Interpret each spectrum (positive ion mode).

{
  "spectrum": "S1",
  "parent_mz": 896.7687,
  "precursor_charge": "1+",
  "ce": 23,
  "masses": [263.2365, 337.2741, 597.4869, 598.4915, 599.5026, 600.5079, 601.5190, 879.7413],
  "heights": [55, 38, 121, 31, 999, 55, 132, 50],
  "assignment": ["C18H31O+", "", "C39H65O4+", "", "C39H67O4+", "", "C39H69O4+", "C57H99O6+ (loss of NH3)"]
}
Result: [M+NH4]+ of TG 54:6, C57H98O6 (rule-based lipid annotation). Sum composition; the individual chains are not resolved. tR 939 s.

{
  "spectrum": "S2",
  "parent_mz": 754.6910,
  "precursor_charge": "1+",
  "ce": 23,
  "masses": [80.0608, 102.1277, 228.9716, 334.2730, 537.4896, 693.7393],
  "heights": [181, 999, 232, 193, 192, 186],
  "assignment": ["", "", "", "C21H36NO2+", "", ""]
}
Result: Composition C46H92NO6+; not identified further. Class: Glycerolipids. Estimated probability 0.99. tR 934 s.

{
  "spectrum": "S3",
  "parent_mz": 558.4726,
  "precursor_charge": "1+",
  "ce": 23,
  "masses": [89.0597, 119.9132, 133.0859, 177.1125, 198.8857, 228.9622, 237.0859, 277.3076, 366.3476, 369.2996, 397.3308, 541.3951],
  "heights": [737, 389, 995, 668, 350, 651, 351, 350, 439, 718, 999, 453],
  "assignment": ["", "", "", "", "", "", "", "", "", "C22H41O4+ (loss of C10H23NO2)", "C24H45O4+ (loss of C8H19NO2)", ""]
}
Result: Ion C32H64NO6+, likely [M+NH4]+ of C32H60O6; structure open. Class: Glycerolipids. Estimated probability 0.95. tR 939 s.
Candidates for C32H60O6 [M+NH4]+, with the chance of each: 0.09 2,2-bis(octanoyloxymethyl)butyl decanoate, CCCCCCCCCC(=O)OCC(CC)(COC(=O)CCCCCCC)COC(=O)CCCCCCC | 0.91 none of these

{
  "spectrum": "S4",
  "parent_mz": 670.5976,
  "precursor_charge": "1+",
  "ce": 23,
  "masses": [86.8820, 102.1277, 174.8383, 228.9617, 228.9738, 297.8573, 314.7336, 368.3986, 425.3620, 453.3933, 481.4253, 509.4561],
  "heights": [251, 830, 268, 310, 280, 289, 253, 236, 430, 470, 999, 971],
  "assignment": ["", "", "", "", "", "", "", "", "C26H49O4+", "C28H53O4+", "C30H57O4+ (loss of C10H23NO2)", "C32H61O4+ (loss of C8H19NO2)"]
}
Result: Composition C40H80NO6+; not identified further. Class: Glycerolipids. Estimated probability 0.99. tR 940 s.

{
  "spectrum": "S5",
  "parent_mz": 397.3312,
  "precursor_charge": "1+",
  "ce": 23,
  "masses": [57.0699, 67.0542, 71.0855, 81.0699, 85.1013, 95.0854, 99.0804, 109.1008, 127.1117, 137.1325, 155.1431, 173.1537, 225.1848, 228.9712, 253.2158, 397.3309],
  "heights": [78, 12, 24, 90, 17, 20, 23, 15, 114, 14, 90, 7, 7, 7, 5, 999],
  "assignment": ["C4H9+", "C5H7+", "C5H11+", "C6H9+", "C6H13+", "C7H11+", "C6H11O+", "C8H13+", "C8H15O+", "C10H17+", "C10H19O+", "C10H21O2+", "C14H25O2+ (loss of C10H20O2)", "", "C16H29O2+ (loss of C8H16O2)", "C24H45O4+ precursor"]
}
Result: Composition C24H45O4+; not identified further. Class: Fatty Acyls. Possibly formed in the source. Estimated probability 0.99. tR 939 s.

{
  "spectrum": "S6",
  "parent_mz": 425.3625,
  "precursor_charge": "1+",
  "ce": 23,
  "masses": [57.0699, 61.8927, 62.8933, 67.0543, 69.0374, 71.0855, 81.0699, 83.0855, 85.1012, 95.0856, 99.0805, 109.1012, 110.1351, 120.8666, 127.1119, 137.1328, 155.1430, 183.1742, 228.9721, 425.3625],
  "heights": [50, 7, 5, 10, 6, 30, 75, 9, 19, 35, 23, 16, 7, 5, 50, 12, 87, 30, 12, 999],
  "assignment": ["C4H9+", "", "", "C5H7+", "", "C5H11+", "C6H9+", "C6H11+", "C6H13+", "C7H11+", "C6H11O+", "C8H13+", "", "", "C8H15O+", "C10H17+", "C10H19O+", "C12H23O+", "", "C26H49O4+ precursor"]
}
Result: Composition C26H49O4+; not identified further. Possibly formed in the source. Estimated probability 1.00. tR 935 s.

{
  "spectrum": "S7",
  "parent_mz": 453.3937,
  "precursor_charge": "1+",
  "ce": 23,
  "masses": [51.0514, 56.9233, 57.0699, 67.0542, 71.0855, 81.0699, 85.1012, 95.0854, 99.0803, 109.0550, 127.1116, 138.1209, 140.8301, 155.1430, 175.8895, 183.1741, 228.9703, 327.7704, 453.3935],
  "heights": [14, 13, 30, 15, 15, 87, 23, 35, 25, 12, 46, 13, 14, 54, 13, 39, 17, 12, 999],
  "assignment": ["", "", "C4H9+", "C5H7+", "C5H11+", "C6H9+", "C6H13+", "C7H11+", "C6H11O+", "", "C8H15O+", "", "", "C10H19O+", "", "C12H23O+", "", "", "C28H53O4+ precursor"]
}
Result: Composition C28H53O4+; not identified further. Possibly formed in the source. Estimated probability 0.94. tR 934 s.

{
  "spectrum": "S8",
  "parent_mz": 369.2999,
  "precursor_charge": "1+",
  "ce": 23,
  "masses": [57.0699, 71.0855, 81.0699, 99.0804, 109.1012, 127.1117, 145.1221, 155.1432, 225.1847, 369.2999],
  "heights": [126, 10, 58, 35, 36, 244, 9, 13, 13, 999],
  "assignment": ["C4H9+", "C5H11+", "C6H9+", "C6H11O+", "C8H13+", "C8H15O+", "", "C10H19O+", "C14H25O2+ (loss of C8H16O2)", "C22H41O4+ precursor"]
}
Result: Composition C22H41O4+; not identified further. Class: Fatty Acyls. Possibly formed in the source. Estimated probability 1.00. tR 936 s.

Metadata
Source: Homo sapiens
Mass spectrometer: Thermo Orbitrap Exploris 240
Treatment: mock infection
Strain: HFF-hTERT fibroblasts
Material: cultured fibroblast cells
Time: 72 hours post infection
Sample: chromatography: Reversed phase; Phenomenex Kinetex C18 (100 x 2.1mm,2.6um); sample source: Primary human fibroblast cells (HFF)
Study: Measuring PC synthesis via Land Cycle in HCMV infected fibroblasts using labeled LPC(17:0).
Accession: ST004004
